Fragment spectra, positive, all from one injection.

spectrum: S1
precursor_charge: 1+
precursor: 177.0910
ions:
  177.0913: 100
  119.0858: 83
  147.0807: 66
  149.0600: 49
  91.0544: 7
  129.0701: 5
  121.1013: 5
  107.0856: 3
The ion is C11H13O2+. Eluted at 1179 s.
Assigned peaks: 177.0913 precursor | 149.0600 C9H9O2+ (C2H4 lost) | 147.0807 C10H11O+ (CH2O lost) | 129.0701 C10H9+ (CH4O2 lost) | 121.1013 C9H13+ (C2O2 lost) | 119.0858 C9H11+ (C2H2O2 lost) | 107.0856 C8H11+ (C3H2O2 lost) | 91.0544 C7H7+ (C4H6O2 lost)
Chance of each structure for C11H14O3 [M+H-H2O]+: 1-(6-methyl-1,3-benzodioxol-5-yl)propan-2-ol, Cc1cc2c(cc1CC(C)O)OCO2, p=0.18 | 1-(7-methyl-1,3-benzodioxol-5-yl)propan-2-ol, Cc1cc(CC(C)O)cc2c1OCO2, p=0.04 | (6-propyl-1,3-benzodioxol-5-yl)methanol, CCCc1cc2c(cc1CO)OCO2, p=0.03 | something else, p=0.75

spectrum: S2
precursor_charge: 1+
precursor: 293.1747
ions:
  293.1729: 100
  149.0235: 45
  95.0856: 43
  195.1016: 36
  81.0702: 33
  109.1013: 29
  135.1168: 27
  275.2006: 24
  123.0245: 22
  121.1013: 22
The ion is C17H25O4+. Eluted at 1177 s.
Assigned peaks: 293.1729 precursor | 195.1016 C11H15O3+ (C6H10O lost) | 149.0235 C8H5O3+ | 135.1168 C10H15+ | 121.1013 C9H13+ | 109.1013 C8H13+ | 95.0856 C7H11+ | 81.0702 C6H9+
Chance of each structure for C17H24O4 [M+H]+: CCOC(=O)C(=O)CC(=O)C=CC1C(C)=CCCC1(C)C, p=0.19 | CCOC(=O)C(=O)CC(=O)C=CC1=C(C)CCCC1(C)C, p=0.05 | CC1=CCCC(C)(C)C1C=CC(=O)CC1(C(=O)O)OC1C, p=0.05 | something else, p=0.71

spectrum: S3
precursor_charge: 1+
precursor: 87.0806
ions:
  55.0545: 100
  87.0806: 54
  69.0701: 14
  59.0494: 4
C5H11O+; most likely C5H10O as [M+H]+. No structure assigned. Class: Organooxygen compounds. Eluted at 1186 s.
Assigned peaks: 87.0806 precursor | 69.0701 C5H9+ (H2O lost) | 59.0494 C3H7O+ (C2H4 lost) | 55.0545 C4H7+ (CH4O lost)
Chance of each structure for C5H10O [M+H]+: Pentanal, CCCCC=O, p=0.06 | 2-Pentanone, CCCC(C)=O, p=0.05 | Isovaleraldehyde, CC(C)CC=O, p=0.05 | something else, p=0.84

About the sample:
Mass spectrometer: Q Exactive HF
Setting: river, Luxembourg monitoring
Material: river surface water
Extract: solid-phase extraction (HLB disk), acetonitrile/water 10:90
Method: LC-HRMS Q Exactive HF, positive mode
Dataset: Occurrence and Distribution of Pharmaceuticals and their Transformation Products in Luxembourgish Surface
